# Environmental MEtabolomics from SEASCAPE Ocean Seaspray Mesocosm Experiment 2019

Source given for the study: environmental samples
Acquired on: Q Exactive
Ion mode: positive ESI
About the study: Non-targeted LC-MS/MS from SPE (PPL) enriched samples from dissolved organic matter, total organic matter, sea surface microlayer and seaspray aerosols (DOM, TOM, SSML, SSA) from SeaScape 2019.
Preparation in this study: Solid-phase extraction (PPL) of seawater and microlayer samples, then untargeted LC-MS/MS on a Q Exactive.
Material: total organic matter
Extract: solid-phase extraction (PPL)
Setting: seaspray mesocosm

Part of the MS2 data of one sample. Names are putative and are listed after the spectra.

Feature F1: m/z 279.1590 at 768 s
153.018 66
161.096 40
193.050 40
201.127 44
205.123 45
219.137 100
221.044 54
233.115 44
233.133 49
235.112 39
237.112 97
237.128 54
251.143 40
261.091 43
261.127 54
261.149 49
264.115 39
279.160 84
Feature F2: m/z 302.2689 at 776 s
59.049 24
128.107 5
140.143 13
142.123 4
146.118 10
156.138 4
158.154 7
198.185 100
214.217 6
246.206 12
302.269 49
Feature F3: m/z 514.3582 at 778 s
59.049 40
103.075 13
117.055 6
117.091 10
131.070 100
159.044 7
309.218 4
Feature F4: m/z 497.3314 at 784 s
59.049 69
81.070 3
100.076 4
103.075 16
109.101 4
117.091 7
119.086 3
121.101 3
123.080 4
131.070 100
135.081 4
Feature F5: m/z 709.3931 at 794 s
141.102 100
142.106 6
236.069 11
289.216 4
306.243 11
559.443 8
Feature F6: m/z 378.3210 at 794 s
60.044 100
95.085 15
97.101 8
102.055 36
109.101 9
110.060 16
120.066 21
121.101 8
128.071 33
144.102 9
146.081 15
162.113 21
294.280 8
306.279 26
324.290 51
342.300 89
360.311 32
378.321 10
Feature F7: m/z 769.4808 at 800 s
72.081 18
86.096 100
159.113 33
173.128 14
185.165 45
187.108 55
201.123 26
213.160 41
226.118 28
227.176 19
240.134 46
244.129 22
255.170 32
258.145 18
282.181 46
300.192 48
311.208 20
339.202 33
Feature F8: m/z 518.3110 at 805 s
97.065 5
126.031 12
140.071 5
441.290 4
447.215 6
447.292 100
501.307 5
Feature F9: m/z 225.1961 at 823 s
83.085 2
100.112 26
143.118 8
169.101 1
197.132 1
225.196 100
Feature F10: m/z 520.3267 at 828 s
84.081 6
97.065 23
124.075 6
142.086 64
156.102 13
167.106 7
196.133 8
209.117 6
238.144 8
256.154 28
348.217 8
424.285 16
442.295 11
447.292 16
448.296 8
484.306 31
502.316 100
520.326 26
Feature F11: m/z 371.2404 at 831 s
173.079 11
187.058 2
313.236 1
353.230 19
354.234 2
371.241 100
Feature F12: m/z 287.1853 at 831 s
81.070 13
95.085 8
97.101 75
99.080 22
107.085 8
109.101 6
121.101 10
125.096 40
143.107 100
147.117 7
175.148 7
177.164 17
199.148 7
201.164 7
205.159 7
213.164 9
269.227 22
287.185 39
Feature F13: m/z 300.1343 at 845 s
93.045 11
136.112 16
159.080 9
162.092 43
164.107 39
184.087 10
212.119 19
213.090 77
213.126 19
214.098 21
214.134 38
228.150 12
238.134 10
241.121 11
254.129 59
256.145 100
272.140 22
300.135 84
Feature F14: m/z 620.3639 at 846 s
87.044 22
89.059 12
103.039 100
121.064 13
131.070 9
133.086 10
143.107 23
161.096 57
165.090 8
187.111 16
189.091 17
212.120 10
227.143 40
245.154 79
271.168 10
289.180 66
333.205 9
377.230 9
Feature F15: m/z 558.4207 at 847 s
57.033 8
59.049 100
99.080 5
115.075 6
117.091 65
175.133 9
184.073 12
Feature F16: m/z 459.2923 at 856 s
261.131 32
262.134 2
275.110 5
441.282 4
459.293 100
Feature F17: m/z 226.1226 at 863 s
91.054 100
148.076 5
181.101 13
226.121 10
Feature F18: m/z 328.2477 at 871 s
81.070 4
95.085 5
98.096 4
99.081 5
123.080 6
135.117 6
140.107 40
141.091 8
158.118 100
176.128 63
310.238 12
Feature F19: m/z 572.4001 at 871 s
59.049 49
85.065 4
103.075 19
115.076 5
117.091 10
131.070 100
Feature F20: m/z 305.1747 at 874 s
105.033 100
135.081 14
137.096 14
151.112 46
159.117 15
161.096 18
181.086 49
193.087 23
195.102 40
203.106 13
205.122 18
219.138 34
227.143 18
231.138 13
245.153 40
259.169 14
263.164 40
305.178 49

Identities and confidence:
F1 (279.1590): The ion is C16H23O4+. Estimated probability 1.00.
Peak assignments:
  m/z 279.160 C16H23O4+ (precursor)
  m/z 261.149 C16H21O3+ (H2O lost)
  m/z 237.112 C13H17O4+ (C3H6 lost)
  m/z 219.137 C14H19O2+ (C2H4O2 lost)
  m/z 205.123 C13H17O2+ (C3H6O2 lost)
  m/z 201.127 C14H17O+ (C2H6O3 lost)
  m/z 193.050 C10H9O4+ (C6H14 lost)
  m/z 161.096 C11H13O+ (C5H10O3 lost)
  m/z 153.018 C7H5O4+ (C9H18 lost)
F2 (302.2689): The ion is C17H36NO3+.
Peak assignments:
  m/z 302.269 C17H36NO3+ (precursor)
  m/z 246.206 C13H28NO3+ (C4H8 lost)
  m/z 214.217 C13H28NO+ (C4H8O2 lost)
  m/z 198.185 C12H24NO+ (C5H12O2 lost)
  m/z 158.154 C9H20NO+ (C8H16O2 lost)
  m/z 156.138 C9H18NO+ (C8H18O2 lost)
  m/z 146.118 C7H16NO2+ (C10H20O lost)
  m/z 140.143 C9H18N+ (C8H18O3 lost)
  m/z 128.107 C7H14NO+ (C10H22O2 lost)
  m/z 59.049 C3H7O+
F3 (514.3582): Likely formula C24H48O10 ([M+NH4]+, ion C24H52NO10+). Estimated probability 0.96.
Peak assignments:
  m/z 159.044 C10H7O2+
  m/z 131.070 C6H11O3+
  m/z 117.091 C6H13O2+
  m/z 117.055 C5H9O3+
  m/z 103.075 C5H11O2+
  m/z 59.049 C3H7O+
Possible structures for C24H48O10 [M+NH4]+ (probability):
  CC(O)COC(C)COC(C)COC(C)COC(C)COC(C)COC(C)COC(C)C(=O)O (in silico) 0.16
  CC(O)COC(C)COC(C)COC(C)C(=O)OC(C)COC(C)COC(C)COC(C)CO 0.08
  CC(O)COC(C)COC(C)COC(C)COC(C)COC(C)COC(C)COCCC(=O)O 0.04
  not listed 0.72
F4 (497.3314): The ion is C24H49O10+.
Peak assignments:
  m/z 135.081 C9H11O+
  m/z 131.070 C6H11O3+
  m/z 117.091 C6H13O2+
  m/z 109.101 C8H13+
  m/z 103.075 C5H11O2+
  m/z 59.049 C3H7O+
F5 (709.3931): Unknown.
F6 (378.3210): The ion is C20H44NO5+. Estimated probability 1.00.
Peak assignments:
  m/z 378.321 C20H44NO5+ (precursor)
  m/z 360.311 C20H42NO4+ (H2O lost)
  m/z 342.300 C20H40NO3+ (2 H2O lost)
  m/z 324.290 C20H38NO2+ (3 H2O lost)
  m/z 306.279 C20H36NO+ (H8O4 lost)
  m/z 294.280 C19H36NO+ (CH8O4 lost)
  m/z 162.113 C7H16NO3+
  m/z 146.081 C6H12NO3+
  m/z 144.102 C7H14NO2+
  m/z 128.071 C6H10NO2+
  m/z 121.101 C9H13+
  m/z 120.066 C4H10NO3+
  m/z 110.060 C6H8NO+
  m/z 109.101 C8H13+
  m/z 102.055 C4H8NO2+
  m/z 97.101 C7H13+
  m/z 95.085 C7H11+
  m/z 60.044 C2H6NO+
F7 (769.4808): Likely formula C36H64N8O10 ([M+H]+, ion C36H65N8O10+). Class: Carboxylic acids and derivatives.
Peak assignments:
  m/z 311.208 C15H27N4O3+
  m/z 300.192 C14H26N3O4+
  m/z 282.181 C14H24N3O3+
  m/z 258.145 C11H20N3O4+
  m/z 255.170 C13H23N2O3+
  m/z 244.129 C10H18N3O4+
  m/z 240.134 C11H18N3O3+
  m/z 227.176 C12H23N2O2+
  m/z 226.118 C10H16N3O3+
  m/z 213.160 C11H21N2O2+
  m/z 201.123 C9H17N2O3+
  m/z 187.108 C8H15N2O3+
  m/z 185.165 C10H21N2O+
  m/z 173.128 C8H17N2O2+
  m/z 159.113 C7H15N2O2+
  m/z 86.096 C5H12N+
  m/z 72.081 C4H10N+
F8 (518.3110): No confident match or formula.
F9 (225.1961): [M+H]+ of C13H24N2O: Dicyclohexylurea, O=C(NC1CCCCC1)NC1CCCCC1. Class: Organic carbonic acids and derivatives.
Peak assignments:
  m/z 225.196 C13H25N2O+ (precursor)
  m/z 143.118 C7H15N2O+ from *NC(=O)NC1CCCCC1
  m/z 100.112 C6H14N+ from *NC1CCCCC1
  m/z 83.085 C6H11+ from *C1CCCCC1
Possible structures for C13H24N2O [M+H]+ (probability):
  Dicyclohexylurea, O=C(NC1CCCCC1)NC1CCCCC1 0.97
  not listed 0.03
F10 (520.3267): The ion is C29H46NO7+. Estimated probability 0.93.
Peak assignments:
  m/z 520.326 C29H46NO7+ (precursor)
  m/z 502.316 C29H44NO6+ (H2O lost)
  m/z 484.306 C29H42NO5+ (2 H2O lost)
  m/z 442.295 C27H40NO4+ (C2H6O3 lost)
  m/z 424.285 C27H38NO3+ (C2H8O4 lost)
  m/z 348.217 C20H30NO4+ (C9H16O3 lost)
  m/z 256.154 C13H22NO4+
  m/z 238.144 C13H20NO3+
  m/z 209.117 C12H17O3+
  m/z 196.133 C11H18NO2+
  m/z 167.106 C10H15O2+
  m/z 156.102 C8H14NO2+
  m/z 142.086 C7H12NO2+
  m/z 124.075 C7H10NO+
  m/z 97.065 C6H9O+
  m/z 84.081 C5H10N+
F11 (371.2404): Likely formula C18H36O6 ([M+Na]+, ion C18H36NaO6+). Estimated probability 0.99.
Peak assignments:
  m/z 371.241 C18H36NaO6+ (precursor)
  m/z 353.230 C18H34NaO5+ (H2O lost)
  m/z 187.058 C6H12NaO5+ (C12H24O lost)
  m/z 173.079 C6H14NaO4+ (C12H22O2 lost)
F12 (287.1853): The ion is C15H27O5+.
Peak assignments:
  m/z 287.185 C15H27O5+ (precursor)
  m/z 205.159 C14H21O+ (CH6O4 lost)
  m/z 177.164 C13H21+ (C2H6O5 lost)
  m/z 175.148 C13H19+ (C2H8O5 lost)
  m/z 147.117 C11H15+ (C4H12O5 lost)
  m/z 143.107 C8H15O2+ (C7H12O3 lost)
  m/z 125.096 C8H13O+ (C7H14O4 lost)
  m/z 121.101 C9H13+ (C6H14O5 lost)
  m/z 109.101 C8H13+ (C7H14O5 lost)
  m/z 107.085 C8H11+ (C7H16O5 lost)
  m/z 99.080 C6H11O+ (C9H16O4 lost)
  m/z 97.101 C7H13+ (C8H14O5 lost)
  m/z 95.085 C7H11+ (C8H16O5 lost)
  m/z 81.070 C6H9+
F13 (300.1343): Likely formula C16H17N3O3 ([M+H]+, ion C16H18N3O3+). Estimated probability 0.93.
Peak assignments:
  m/z 300.135 C16H18N3O3+ (precursor)
  m/z 272.140 C15H18N3O2+ (CO lost)
  m/z 256.145 C15H18N3O+ (CO2 lost)
  m/z 254.129 C15H16N3O+ (CH2O2 lost)
  m/z 238.134 C15H16N3+ (CH2O3 lost)
  m/z 228.150 C14H18N3+ (C2O3 lost)
  m/z 214.134 C13H16N3+ (C3H2O3 lost)
  m/z 214.098 C12H12N3O+ (C4H6O2 lost)
  m/z 213.126 C15H17O+ (CHN3O2 lost)
  m/z 213.090 C14H13O2+ (C2H5N3O lost)
  m/z 212.119 C13H14N3+ (C3H4O3 lost)
  m/z 184.087 C11H10N3+ (C5H8O3 lost)
  m/z 164.107 C10H14NO+ (C6H4N2O2 lost)
  m/z 162.092 C10H12NO+ (C6H6N2O2 lost)
  m/z 159.080 C11H11O+ (C5H7N3O2 lost)
  m/z 136.112 C9H14N+ (C7H4N2O3 lost)
  m/z 93.045 C5H5N2+
F14 (620.3639): Likely formula C30H50O12 ([M+NH4]+, ion C30H54NO12+). Class: Benzene and substituted derivatives. Estimated probability 0.96.
Peak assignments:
  m/z 333.205 C20H29O4+
  m/z 289.180 C18H25O3+
  m/z 271.168 C18H23O2+
  m/z 245.154 C16H21O2+
  m/z 227.143 C16H19O+
  m/z 189.091 C12H13O2+
  m/z 187.111 C13H15O+
  m/z 165.090 C10H13O2+
  m/z 161.096 C11H13O+
  m/z 143.107 C8H15O2+
  m/z 133.086 C6H13O3+
  m/z 131.070 C6H11O3+
  m/z 121.064 C8H9O+
  m/z 103.039 C4H7O3+
  m/z 89.059 C4H9O2+
  m/z 87.044 C4H7O2+
F15 (558.4207): [M+NH4]+ of C27H56O10: PPG (9), CC(O)COC(C)COC(C)COC(C)COC(C)COC(C)COC(C)COC(C)COC(C)CO. Class: Organooxygen compounds.
Peak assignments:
  m/z 184.073 C9H12O4+•
  m/z 175.133 C9H19O3+
  m/z 117.091 C6H13O2+
  m/z 115.075 C6H11O2+
  m/z 99.080 C6H11O+
  m/z 59.049 C3H7O+
  m/z 57.033 C3H5O+
Possible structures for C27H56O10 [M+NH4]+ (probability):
  PPG (9), CC(O)COC(C)COC(C)COC(C)COC(C)COC(C)COC(C)COC(C)COC(C)CO 0.96
  not listed 0.04
F16 (459.2923): Likely formula C22H44O8 ([M+Na]+, ion C22H44NaO8+). Estimated probability 0.98.
Peak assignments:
  m/z 459.293 C22H44NaO8+ (precursor)
  m/z 441.282 C22H42NaO7+ (H2O lost)
  m/z 275.110 C10H20NaO7+ (C12H24O lost)
  m/z 261.131 C10H22NaO6+ (C12H22O2 lost)
F17 (226.1226): The ion is C15H16NO+. Estimated probability 1.00.
Peak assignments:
  m/z 226.121 C15H16NO+ (precursor)
  m/z 181.101 C14H13+ (CH3NO lost)
  m/z 148.076 C9H10NO+ (C6H6 lost)
  m/z 91.054 C7H7+ (C8H9NO lost)
F18 (328.2477): C18H33NO4, [M+H]+: CC(C)CC1NC(=O)CCCCCCCC(C)OC(=O)CC1O or an isomer (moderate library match).
Peak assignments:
  m/z 310.238 C18H32NO3+ (H2O lost)
  m/z 176.128 C8H18NO3+ (C10H16O lost)
  m/z 158.118 C8H16NO2+ (C10H18O2 lost)
  m/z 140.107 C8H14NO+ (C10H20O3 lost)
  m/z 135.117 C10H15+ (C8H19NO4 lost)
  m/z 123.080 C8H11O+
F19 (572.4001): Likely formula C27H54O11 ([M+NH4]+, ion C27H58NO11+).
Peak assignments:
  m/z 131.070 C6H11O3+
  m/z 117.091 C6H13O2+
  m/z 115.076 C6H11O2+
  m/z 103.075 C5H11O2+
  m/z 59.049 C3H7O+
Possible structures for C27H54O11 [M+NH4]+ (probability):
  CC(O)COC(C)COC(C)COC(C)COC(C)COC(C)COC(C)COC(C)COC(C)C(=O)O (in silico) 0.10
  CC(O)COC(C)COC(C)COC(C)C(=O)OC(C)COC(C)COC(C)COC(C)COC(C)CO 0.08
  CC(O)COC(C)COC(C)COC(C)COC(C)COC(C)COC(C)COC(C)COCCC(=O)O 0.07
  not listed 0.75
F20 (305.1747): The ion is C18H25O4+.
Peak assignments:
  m/z 305.178 C18H25O4+ (precursor)
  m/z 263.164 C16H23O3+ (C2H2O lost)
  m/z 259.169 C17H23O2+ (CH2O2 lost)
  m/z 245.153 C16H21O2+ (C2H4O2 lost)
  m/z 231.138 C15H19O2+ (C3H6O2 lost)
  m/z 227.143 C16H19O+ (C2H6O3 lost)
  m/z 219.138 C14H19O2+ (C4H6O2 lost)
  m/z 205.122 C13H17O2+ (C5H8O2 lost)
  m/z 203.106 C13H15O2+ (C5H10O2 lost)
  m/z 195.102 C11H15O3+ (C7H10O lost)
  m/z 193.087 C11H13O3+ (C7H12O lost)
  m/z 181.086 C10H13O3+ (C8H12O lost)
  m/z 161.096 C11H13O+ (C7H12O3 lost)
  m/z 159.117 C12H15+ (C6H10O4 lost)
  m/z 151.112 C10H15O+ (C8H10O3 lost)
  m/z 137.096 C9H13O+ (C9H12O3 lost)
  m/z 135.081 C9H11O+ (C9H14O3 lost)
  m/z 105.033 C7H5O+
